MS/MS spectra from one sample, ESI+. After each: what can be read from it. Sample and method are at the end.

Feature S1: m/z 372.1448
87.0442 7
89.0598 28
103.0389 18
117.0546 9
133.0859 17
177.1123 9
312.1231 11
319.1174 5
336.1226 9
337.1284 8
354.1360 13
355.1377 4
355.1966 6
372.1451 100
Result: Tentative composition C20H22NO6+. tR 229 s.
Fragment ions: m/z 372.1451 C20H22NO6+ precursor | m/z 336.1226 C20H18NO4+ (loss of 2 H2O) | m/z 319.1174 C17H19O6+ (loss of C3H3N) | m/z 312.1231 C18H18NO4+ (loss of C2H4O2) | m/z 133.0859 C6H13O3+ | m/z 117.0546 C5H9O3+ | m/z 103.0389 C4H7O3+ | m/z 89.0598 C4H9O2+ | m/z 87.0442 C4H7O2+

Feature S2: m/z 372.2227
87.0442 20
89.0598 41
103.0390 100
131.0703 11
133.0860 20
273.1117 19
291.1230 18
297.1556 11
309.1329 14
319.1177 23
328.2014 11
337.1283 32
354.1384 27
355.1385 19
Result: Ion C15H34NO9+, likely [M+NH4]+ of C15H30O9; structure open. tR 232 s.
Fragment ions: m/z 133.0860 C6H13O3+ | m/z 131.0703 C6H11O3+ | m/z 103.0390 C4H7O3+ | m/z 89.0598 C4H9O2+ | m/z 87.0442 C4H7O2+

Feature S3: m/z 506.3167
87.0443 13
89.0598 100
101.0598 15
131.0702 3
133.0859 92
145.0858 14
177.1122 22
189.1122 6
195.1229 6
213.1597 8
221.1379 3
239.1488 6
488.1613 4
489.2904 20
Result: Ion C21H48NO12+, likely [M+NH4]+ of C21H44O12; structure open. tR 232 s.
Fragment ions: m/z 489.2904 C21H45O12+ (loss of NH3) | m/z 239.1488 C10H23O6+ | m/z 195.1229 C8H19O5+ | m/z 189.1122 C9H17O4+ | m/z 177.1122 C8H17O4+ | m/z 145.0858 C7H13O3+ | m/z 133.0859 C6H13O3+ | m/z 101.0598 C5H9O2+ | m/z 89.0598 C4H9O2+ | m/z 87.0443 C4H7O2+
Ranked candidates for C21H44O12 [M+NH4]+: 0.06 OCCOCCOCCOCCOCCOCC(O)COCCOCCOCCOCCO (in silico) | 0.06 OCCOCCOCCOCCOCCOCCOCC(O)COCCOCCOCCO (in silico) | 0.88 something else

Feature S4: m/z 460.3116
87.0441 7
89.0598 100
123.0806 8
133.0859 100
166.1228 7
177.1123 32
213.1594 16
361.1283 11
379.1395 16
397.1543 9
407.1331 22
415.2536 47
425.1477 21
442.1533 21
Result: Ion C20H46NO10+, likely [M+NH4]+ of C20H42O10; structure open. Class: Organooxygen compounds. tR 234 s.
Fragment ions: m/z 415.2536 C18H39O10+ (loss of C2H7N) | m/z 177.1123 C8H17O4+ | m/z 166.1228 C10H16NO+ | m/z 133.0859 C6H13O3+ | m/z 123.0806 C8H11O+ | m/z 89.0598 C4H9O2+ | m/z 87.0441 C4H7O2+

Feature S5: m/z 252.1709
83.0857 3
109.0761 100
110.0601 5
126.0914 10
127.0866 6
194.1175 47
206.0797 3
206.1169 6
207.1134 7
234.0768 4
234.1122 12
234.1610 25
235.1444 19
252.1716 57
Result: Tentative composition C13H22N3O2+. This ion alone may not settle the call. tR 235 s.
Fragment ions: m/z 252.1716 C13H22N3O2+ precursor | m/z 235.1444 C13H19N2O2+ (loss of NH3) | m/z 234.1610 C13H20N3O+ (loss of H2O) | m/z 207.1134 C11H15N2O2+ (loss of C2H7N) | m/z 206.1169 C12H16NO2+ (loss of CH6N2) | m/z 194.1175 C11H16NO2+ (loss of C2H6N2) | m/z 127.0866 C6H11N2O+ | m/z 126.0914 C7H12NO+ | m/z 110.0601 C6H8NO+ | m/z 109.0761 C6H9N2+

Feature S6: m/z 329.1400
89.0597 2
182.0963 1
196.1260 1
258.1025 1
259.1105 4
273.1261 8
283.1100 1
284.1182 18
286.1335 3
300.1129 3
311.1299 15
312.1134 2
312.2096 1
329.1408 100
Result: Ion formula C20H17N4O+; adduct and structure open. tR 237 s.
Fragment ions: m/z 329.1408 C20H17N4O+ precursor | m/z 312.1134 C20H14N3O+ (loss of NH3) | m/z 311.1299 C20H15N4+ (loss of H2O) | m/z 300.1129 C19H14N3O+ (loss of CH3N) | m/z 286.1335 C19H16N3+ (loss of HNCO) | m/z 284.1182 C19H14N3+ (loss of CH3NO) | m/z 273.1261 C18H15N3+• | m/z 259.1105 C17H13N3+• | m/z 258.1025 C17H12N3+ (loss of C3H5NO) | m/z 182.0963 C13H12N+

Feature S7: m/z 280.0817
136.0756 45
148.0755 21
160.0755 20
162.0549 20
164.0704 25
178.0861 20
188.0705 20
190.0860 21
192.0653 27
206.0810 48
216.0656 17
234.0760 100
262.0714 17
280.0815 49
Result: Ion formula C13H14NO6+; adduct and structure open. tR 238 s.
Fragment ions: m/z 280.0815 C13H14NO6+ precursor | m/z 262.0714 C13H12NO5+ (loss of H2O) | m/z 234.0760 C12H12NO4+ (loss of CH2O2) | m/z 216.0656 C12H10NO3+ (loss of CH2O2 + H2O) | m/z 206.0810 C11H12NO3+ (loss of C2H2O3) | m/z 192.0653 C10H10NO3+ (loss of C3H4O3) | m/z 190.0860 C11H12NO2+ (loss of C2H2O4) | m/z 188.0705 C11H10NO2+ (loss of C2H4O4) | m/z 178.0861 C10H12NO2+ | m/z 164.0704 C9H10NO2+ | m/z 162.0549 C9H8NO2+ | m/z 160.0755 C10H10NO+ | m/z 148.0755 C9H10NO+ | m/z 136.0756 C8H10NO+

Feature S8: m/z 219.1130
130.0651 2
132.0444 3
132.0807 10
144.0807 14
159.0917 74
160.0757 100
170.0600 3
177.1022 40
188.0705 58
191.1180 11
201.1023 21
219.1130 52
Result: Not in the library, but it fragments like C5:0 Serotonin (CCCCC(=O)NCCc1c[nH]c2ccc(O)cc12) offset by -42.0470 = -C3H6. So [M+H]+ of C12H14N2O2. The formula is firmer than the structure. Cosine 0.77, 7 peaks. tR 238 s.
Fragment ions: m/z 219.1130 C12H15N2O2+ precursor | m/z 201.1023 C12H13N2O+ (loss of H2O) | m/z 177.1022 C10H13N2O+ (loss of C2H2O) | m/z 160.0757 C10H10NO+ (loss of C2H5NO) | m/z 159.0917 C10H11N2+ (loss of C2H4O2) | m/z 132.0807 C9H10N+ (loss of C3H5NO2) | m/z 132.0444 C8H6NO+ (loss of C4H9NO)

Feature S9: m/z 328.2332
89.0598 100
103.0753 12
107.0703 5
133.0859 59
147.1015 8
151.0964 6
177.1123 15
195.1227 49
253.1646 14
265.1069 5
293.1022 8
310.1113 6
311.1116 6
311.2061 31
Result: Ion C14H34NO7+, likely [M+NH4]+ of C14H30O7; structure open. tR 239 s.
Fragment ions: m/z 311.2061 C14H31O7+ (loss of NH3) | m/z 253.1646 C11H25O6+ (loss of C3H9NO) | m/z 195.1227 C8H19O5+ | m/z 177.1123 C8H17O4+ | m/z 151.0964 C6H15O4+ | m/z 147.1015 C7H15O3+ | m/z 133.0859 C6H13O3+ | m/z 107.0703 C4H11O3+ | m/z 103.0753 C5H11O2+ | m/z 89.0598 C4H9O2+
Ranked candidates for C14H30O7 [M+NH4]+: 0.10 OCCCOCCOCCOCCOCCOCCCO | 0.05 OCCCOCCCOCCOCCOCCOCCO (in silico) | 0.04 CC(O)COC(C)COCCOCCOCCOCCO (in silico) | 0.81 something else

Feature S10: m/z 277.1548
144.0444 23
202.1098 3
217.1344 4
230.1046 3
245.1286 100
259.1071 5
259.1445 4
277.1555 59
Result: Tentative composition C15H21N2O3+. tR 244 s.
Fragment ions: m/z 277.1555 C15H21N2O3+ precursor | m/z 259.1445 C15H19N2O2+ (loss of H2O) | m/z 245.1286 C14H17N2O2+ (loss of CH4O) | m/z 144.0444 C9H6NO+
Ranked candidates for C15H20N2O3 [M+H]+: 0.13 COC12ONC(c3ccccc3O)C1N1CCC2CC1 | 0.87 something else

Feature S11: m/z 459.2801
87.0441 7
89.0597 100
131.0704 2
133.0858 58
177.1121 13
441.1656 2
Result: [M+H]+ of C20H42O11: decaethylene glycol, OCCOCCOCCOCCOCCOCCOCCOCCOCCOCCO. Class: Organooxygen compounds. tR 247 s.
Fragment ions: m/z 177.1121 C8H17O4+ (piece *CCOCCOCCOCCO) | m/z 133.0858 C6H13O3+ (piece *CCOCCOCCO) | m/z 89.0597 C4H9O2+ (piece *CCOCCO) | m/z 87.0441 C4H7O2+
Ranked candidates for C20H42O11 [M+H]+: 0.90 decaethylene glycol, OCCOCCOCCOCCOCCOCCOCCOCCOCCOCCO | 0.10 something else

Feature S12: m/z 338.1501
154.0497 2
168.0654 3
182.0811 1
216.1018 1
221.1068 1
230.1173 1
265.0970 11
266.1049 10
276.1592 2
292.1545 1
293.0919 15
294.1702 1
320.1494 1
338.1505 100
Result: Zolpidem carboxylic acid, Cc1ccc2nc(-c3ccc(C(=O)O)cc3)c(CC(=O)N(C)C)n2c1 or a close isomer (C19H19N3O3, [M+H]+). Class: Azoles. tR 247 s.
Fragment ions: m/z 338.1505 C19H20N3O3+ precursor | m/z 293.0919 C17H13N2O3+ (loss of C2H7N) | m/z 266.1049 C16H14N2O2+• | m/z 265.0970 C16H13N2O2+ (loss of C3H7NO) | m/z 230.1173 C14H16NO2+ | m/z 221.1068 C15H13N2+ | m/z 216.1018 C13H14NO2+ | m/z 182.0811 C9H12NO3+ | m/z 168.0654 C8H10NO3+ | m/z 154.0497 C7H8NO3+
Ranked candidates for C19H19N3O3 [M+H]+: 0.30 Zolpidem carboxylic acid, Cc1ccc2nc(-c3ccc(C(=O)O)cc3)c(CC(=O)N(C)C)n2c1 | 0.25 Cc1ccc(-c2nc3ccc(C(=O)O)cn3c2CC(=O)N(C)C)cc1 | 0.45 something else

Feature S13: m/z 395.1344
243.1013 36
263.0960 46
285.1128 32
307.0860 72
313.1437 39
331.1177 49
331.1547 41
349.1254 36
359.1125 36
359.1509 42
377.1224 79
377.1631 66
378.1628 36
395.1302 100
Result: Ion C19H23O9+, likely [M+H]+ of C19H22O9; structure open. tR 250 s.
Fragment ions: m/z 395.1302 C19H23O9+ precursor | m/z 377.1224 C19H21O8+ (loss of H2O) | m/z 359.1125 C19H19O7+ (loss of 2 H2O) | m/z 331.1177 C18H19O6+ (loss of CH2O2 + H2O) | m/z 285.1128 C17H17O4+ | m/z 243.1013 C15H15O3+

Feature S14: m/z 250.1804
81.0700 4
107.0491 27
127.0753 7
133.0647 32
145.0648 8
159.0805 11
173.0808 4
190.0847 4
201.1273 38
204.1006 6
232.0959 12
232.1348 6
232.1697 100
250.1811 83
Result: Formula C15H23NO2, ion [M+H]+. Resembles N,O-Didesvenlafaxine (C(CNC)(c1ccc(O)cc1)C1(O)CCCCC1) but not peak for peak; possibly an isomer. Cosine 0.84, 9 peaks. tR 250 s.
Fragment ions: m/z 250.1811 C15H24NO2+ precursor | m/z 232.1697 C15H22NO+ (loss of H2O) | m/z 201.1273 C14H17O+ (loss of CH7NO) | m/z 133.0647 C9H9O+ | m/z 107.0491 C7H7O+ | m/z 81.0700 C6H9+

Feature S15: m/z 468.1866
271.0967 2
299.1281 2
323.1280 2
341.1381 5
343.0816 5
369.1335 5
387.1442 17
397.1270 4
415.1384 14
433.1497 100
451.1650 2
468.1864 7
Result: Ion C22H30NO10+, likely [M+NH4]+ of C22H26O10; structure open. tR 255 s.
Fragment ions: m/z 468.1864 C22H30NO10+ precursor | m/z 433.1497 C22H25O9+ (loss of H2O + NH3) | m/z 415.1384 C22H23O8+ (loss of 2 H2O + NH3) | m/z 387.1442 C21H23O7+ (loss of CH7NO3) | m/z 369.1335 C21H21O6+ (loss of CH9NO4) | m/z 341.1381 C20H21O5+

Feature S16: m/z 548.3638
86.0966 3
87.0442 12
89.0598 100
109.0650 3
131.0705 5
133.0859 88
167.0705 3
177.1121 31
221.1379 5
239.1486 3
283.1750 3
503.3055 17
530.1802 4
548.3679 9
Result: Ion C24H54NO12+, likely [M+NH4]+ of C24H50O12; structure open. Class: Organooxygen compounds. tR 258 s.
Fragment ions: m/z 548.3679 C24H54NO12+ precursor | m/z 503.3055 C22H47O12+ (loss of C2H7N) | m/z 221.1379 C10H21O5+ | m/z 177.1121 C8H17O4+ | m/z 133.0859 C6H13O3+ | m/z 131.0705 C6H11O3+ | m/z 89.0598 C4H9O2+ | m/z 87.0442 C4H7O2+
Ranked candidates for C24H50O12 [M+NH4]+: 0.13 CCOCCOCCOCCOCCOCCOCCOCCOCCOCCOCCOCCO (in silico) | 0.87 something else

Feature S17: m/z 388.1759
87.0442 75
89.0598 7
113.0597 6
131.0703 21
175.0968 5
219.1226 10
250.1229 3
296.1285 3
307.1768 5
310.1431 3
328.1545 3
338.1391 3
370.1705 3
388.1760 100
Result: Ion formula C21H26NO6+; adduct and structure open. tR 259 s.
Fragment ions: m/z 388.1760 C21H26NO6+ precursor | m/z 310.1431 C19H20NO3+ (loss of C2H6O3) | m/z 250.1229 C17H16NO+ | m/z 219.1226 C10H19O5+ | m/z 175.0968 C8H15O4+ | m/z 131.0703 C6H11O3+ | m/z 113.0597 C6H9O2+ | m/z 87.0442 C4H7O2+

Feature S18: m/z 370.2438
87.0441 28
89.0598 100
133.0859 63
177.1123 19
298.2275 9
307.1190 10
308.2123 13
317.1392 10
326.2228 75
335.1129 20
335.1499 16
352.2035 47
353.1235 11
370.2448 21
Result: Ion formula C16H36NO8+; adduct and structure open. This ion alone may not settle the call. tR 260 s.
Fragment ions: m/z 370.2448 C16H36NO8+ precursor | m/z 177.1123 C8H17O4+ | m/z 133.0859 C6H13O3+ | m/z 89.0598 C4H9O2+ | m/z 87.0441 C4H7O2+

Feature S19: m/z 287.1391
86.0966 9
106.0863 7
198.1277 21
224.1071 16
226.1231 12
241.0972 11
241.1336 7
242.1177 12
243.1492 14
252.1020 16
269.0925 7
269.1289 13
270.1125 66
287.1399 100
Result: Ion C16H19N2O3+, likely [M+H]+ of C16H18N2O3; structure open. tR 261 s.
Fragment ions: m/z 287.1399 C16H19N2O3+ precursor | m/z 270.1125 C16H16NO3+ (loss of NH3) | m/z 269.1289 C16H17N2O2+ (loss of H2O) | m/z 252.1020 C16H14NO2+ (loss of H2O + NH3) | m/z 243.1492 C15H19N2O+ (loss of CO2) | m/z 242.1177 C15H16NO2+ (loss of CH3NO) | m/z 241.1336 C15H17N2O+ (loss of CH2O2) | m/z 241.0972 C14H13N2O2+ (loss of C2H6O) | m/z 226.1231 C15H16NO+ (loss of CH3NO2) | m/z 224.1071 C15H14NO+ (loss of CH5NO2) | m/z 198.1277 C14H16N+ (loss of C2H3NO3) | m/z 106.0863 C4H12NO2+ | m/z 86.0966 C5H12N+

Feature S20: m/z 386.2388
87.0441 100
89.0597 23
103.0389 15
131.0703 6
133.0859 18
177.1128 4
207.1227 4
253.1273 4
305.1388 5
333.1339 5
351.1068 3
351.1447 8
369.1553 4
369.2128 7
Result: Ion C16H36NO9+, likely [M+NH4]+ of C16H32O9; structure open. tR 262 s.
Fragment ions: m/z 369.2128 C16H33O9+ (loss of NH3) | m/z 253.1273 C10H21O7+ | m/z 207.1227 C9H19O5+ | m/z 133.0859 C6H13O3+ | m/z 131.0703 C6H11O3+ | m/z 103.0389 C4H7O3+ | m/z 89.0597 C4H9O2+ | m/z 87.0441 C4H7O2+

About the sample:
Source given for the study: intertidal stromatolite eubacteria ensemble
Mass spectrometer: Q Exactive
Study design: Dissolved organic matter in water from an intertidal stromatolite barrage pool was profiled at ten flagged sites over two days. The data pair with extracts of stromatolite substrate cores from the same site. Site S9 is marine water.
Sample: setting: stromatolite barrage pool; material: pool water (dissolved organic matter); method: C18 reverse phase, positive ESI, Q Exactive; extract: methanol (100%); site: S2
Data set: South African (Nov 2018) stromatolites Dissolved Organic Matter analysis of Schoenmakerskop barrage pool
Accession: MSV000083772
